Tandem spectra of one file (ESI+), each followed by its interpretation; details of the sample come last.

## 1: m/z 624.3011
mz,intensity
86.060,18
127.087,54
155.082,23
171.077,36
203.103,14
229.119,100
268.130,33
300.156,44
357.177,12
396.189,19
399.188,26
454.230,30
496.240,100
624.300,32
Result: Ion C27H42N7O10+, likely [M+H]+ of C27H41N7O10; structure open. Estimated probability 0.96. It comes off at 1.6 min.
Peak formulas, by exact mass: 624.300 C27H42N7O10+ (precursor); 496.240 C22H34N5O8+; 454.230 C20H32N5O7+; 399.188 C17H27N4O7+; 396.189 C17H26N5O6+; 229.119 C10H17N2O4+; 203.103 C8H15N2O4+; 171.077 C7H11N2O3+; 86.060 C4H8NO+

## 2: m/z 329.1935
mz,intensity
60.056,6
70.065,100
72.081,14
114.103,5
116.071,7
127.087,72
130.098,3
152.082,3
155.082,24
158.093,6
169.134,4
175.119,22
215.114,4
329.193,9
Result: Ion C13H25N6O4+, likely [M+H]+ of C13H24N6O4; structure open. Likely class: Polypeptides. Estimated probability 0.96. It comes off at 1.5 min.
Peak formulas, by exact mass: 329.193 C13H25N6O4+ (precursor); 175.119 C6H15N4O2+; 158.093 C6H12N3O2+; 116.071 C5H10NO2+; 114.103 C5H12N3+; 72.081 C4H10N+; 70.065 C4H8N+
Candidates for C13H24N6O4 [M+H]+, with the chance of each: H-Gly-Pro-Arg-OH, NCC(=O)N1CCCC1C(=O)NC(CCCN=C(N)N)C(=O)O, p=0.42; prolylglycylarginine, NC(N)=NCCCC(NC(=O)CNC(=O)C1CCCN1)C(=O)O, p=0.04; none of these, p=0.54

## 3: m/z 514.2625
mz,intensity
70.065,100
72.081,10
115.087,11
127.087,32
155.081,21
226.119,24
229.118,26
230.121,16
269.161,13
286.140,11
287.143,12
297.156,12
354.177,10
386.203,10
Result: Ion C21H36N7O8+, likely [M+H]+ of C21H35N7O8; structure open. Likely class: Polypeptides. Estimated probability 0.98. It comes off at 1.5 min.
Peak formulas, by exact mass: 386.203 C16H28N5O6+; 354.177 C15H24N5O5+; 297.156 C13H21N4O4+; 286.140 C12H20N3O5+; 269.161 C12H21N4O3+; 229.118 C10H17N2O4+; 226.119 C10H16N3O3+; 115.087 C5H11N2O+; 72.081 C4H10N+; 70.065 C4H8N+

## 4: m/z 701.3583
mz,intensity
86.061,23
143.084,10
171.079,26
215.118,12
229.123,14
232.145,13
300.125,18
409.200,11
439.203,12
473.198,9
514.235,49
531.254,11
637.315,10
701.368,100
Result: Unassigned. It comes off at 1.6 min.

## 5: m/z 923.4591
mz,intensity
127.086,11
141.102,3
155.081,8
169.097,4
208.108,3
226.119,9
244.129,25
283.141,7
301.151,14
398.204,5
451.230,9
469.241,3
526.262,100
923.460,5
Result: Unknown. It comes off at 1.5 min.

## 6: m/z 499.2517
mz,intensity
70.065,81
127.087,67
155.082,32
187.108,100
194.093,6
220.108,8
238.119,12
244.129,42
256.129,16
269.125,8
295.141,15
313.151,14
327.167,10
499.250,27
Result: Ion C21H35N6O8+, likely [M+H]+ of C21H34N6O8; structure open. Likely class: Polypeptides. Estimated probability 0.99. It comes off at 1.6 min.
Peak formulas, by exact mass: 499.250 C21H35N6O8+ (precursor); 327.167 C14H23N4O5+; 313.151 C13H21N4O5+; 295.141 C13H19N4O4+; 269.125 C11H17N4O4+; 256.129 C11H18N3O4+; 244.129 C10H18N3O4+; 238.119 C11H16N3O3+; 220.108 C11H14N3O2+; 194.093 C9H12N3O2+; 187.108 C8H15N2O3+; 70.065 C4H8N+
Candidates for C21H34N6O8 [M+H]+, with the chance of each: CC(NC(=O)C1CCCN1C(=O)CNC(=O)C(NC(=O)C1CCCN1C(=O)CN)C(C)O)C(=O)O (in silico), p=0.18; none of these, p=0.82

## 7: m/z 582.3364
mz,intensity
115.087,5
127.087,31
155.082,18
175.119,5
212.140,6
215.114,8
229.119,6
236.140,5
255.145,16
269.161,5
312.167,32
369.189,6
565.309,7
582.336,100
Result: Ion C25H44N9O7+, likely [M+H]+ of C25H43N9O7; structure open. Likely class: Polypeptides. Estimated probability 0.99. It comes off at 1.5 min.
Peak formulas, by exact mass: 582.336 C25H44N9O7+ (precursor); 565.309 C25H41N8O7+ (loss of NH3); 369.189 C15H25N6O5+; 269.161 C12H21N4O3+; 255.145 C11H19N4O3+; 236.140 C12H18N3O2+; 229.119 C10H17N2O4+; 215.114 C8H15N4O3+; 212.140 C10H18N3O2+; 175.119 C6H15N4O2+; 115.087 C5H11N2O+

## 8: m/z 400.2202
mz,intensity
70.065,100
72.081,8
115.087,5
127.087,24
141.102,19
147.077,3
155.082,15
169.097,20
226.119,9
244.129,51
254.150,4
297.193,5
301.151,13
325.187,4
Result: Ion C17H30N5O6+, likely [M+H]+ of C17H29N5O6; structure open. Likely class: Polypeptides. Estimated probability 0.98. It comes off at 1.7 min.
Peak formulas, by exact mass: 301.151 C12H21N4O5+ (loss of C5H9NO); 297.193 C14H25N4O3+; 244.129 C10H18N3O4+; 226.119 C10H16N3O3+; 169.097 C8H13N2O2+; 141.102 C7H13N2O+; 115.087 C5H11N2O+; 72.081 C4H10N+; 70.065 C4H8N+
Candidates for C17H29N5O6 [M+H]+, with the chance of each: CC(NC(=O)C1CCCN1C(=O)CNC(=O)C(N)C(C)C)C(=O)NCC(=O)O (in silico), p=0.20; none of these, p=0.80

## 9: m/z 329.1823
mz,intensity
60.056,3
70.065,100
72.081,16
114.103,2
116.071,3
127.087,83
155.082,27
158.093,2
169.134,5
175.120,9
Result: Ion C14H25N4O5+, likely [M+H]+ of C14H24N4O5; structure open. Likely class: Polypeptides. Estimated probability 0.97. It comes off at 1.5 min.
Peak formulas, by exact mass: 175.120 C6H15N4O2+; 169.134 C9H17N2O+; 72.081 C4H10N+; 70.065 C4H8N+
Candidates for C14H24N4O5 [M+H]+, with the chance of each: CC(C)C(NC(=O)C1CCCN1C(=O)CN)C(=O)NCC(=O)O (in silico), p=0.20; none of these, p=0.80

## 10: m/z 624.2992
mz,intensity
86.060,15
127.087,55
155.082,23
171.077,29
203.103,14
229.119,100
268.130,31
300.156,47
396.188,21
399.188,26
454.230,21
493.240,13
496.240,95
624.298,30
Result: Ion C27H42N7O10+, likely [M+H]+ of C27H41N7O10; structure open. Estimated probability 0.97. It comes off at 1.7 min.
Peak formulas, by exact mass: 624.298 C27H42N7O10+ (precursor); 496.240 C22H34N5O8+; 493.240 C22H33N6O7+; 454.230 C20H32N5O7+; 399.188 C17H27N4O7+; 229.119 C10H17N2O4+; 203.103 C8H15N2O4+; 171.077 C7H11N2O3+; 86.060 C4H8NO+

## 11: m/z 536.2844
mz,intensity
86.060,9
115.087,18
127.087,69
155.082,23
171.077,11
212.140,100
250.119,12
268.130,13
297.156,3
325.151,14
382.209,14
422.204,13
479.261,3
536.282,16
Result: Ion C24H38N7O7+, likely [M+H]+ of C24H37N7O7; structure open. Estimated probability 0.99. It comes off at 1.6 min.
Peak formulas, by exact mass: 536.282 C24H38N7O7+ (precursor); 422.204 C19H28N5O6+; 382.209 C17H28N5O5+; 325.151 C14H21N4O5+; 250.119 C12H16N3O3+; 212.140 C10H18N3O2+; 171.077 C7H11N2O3+; 115.087 C5H11N2O+; 86.060 C4H8NO+

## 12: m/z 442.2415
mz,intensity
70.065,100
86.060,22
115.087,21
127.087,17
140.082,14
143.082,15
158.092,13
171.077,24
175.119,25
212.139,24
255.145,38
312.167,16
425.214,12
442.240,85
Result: Ion C18H32N7O6+, likely [M+H]+ of C18H31N7O6; structure open. Likely class: Polypeptides. Estimated probability 1.00. It comes off at 1.6 min.
Peak formulas, by exact mass: 442.240 C18H32N7O6+ (precursor); 425.214 C18H29N6O6+ (loss of NH3); 312.167 C13H22N5O4+; 255.145 C11H19N4O3+; 212.139 C10H18N3O2+; 175.119 C6H15N4O2+; 171.077 C7H11N2O3+; 158.092 C6H12N3O2+; 143.082 C6H11N2O2+; 140.082 C6H10N3O+; 115.087 C5H11N2O+; 86.060 C4H8NO+; 70.065 C4H8N+

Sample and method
Species: Burkholderia
Acquired on: Orbitrap ID-X
Sample metadata: medium: 2S4G; method: Orbitrap ID-X LC-MS/MS; extract: XAD resin
Title: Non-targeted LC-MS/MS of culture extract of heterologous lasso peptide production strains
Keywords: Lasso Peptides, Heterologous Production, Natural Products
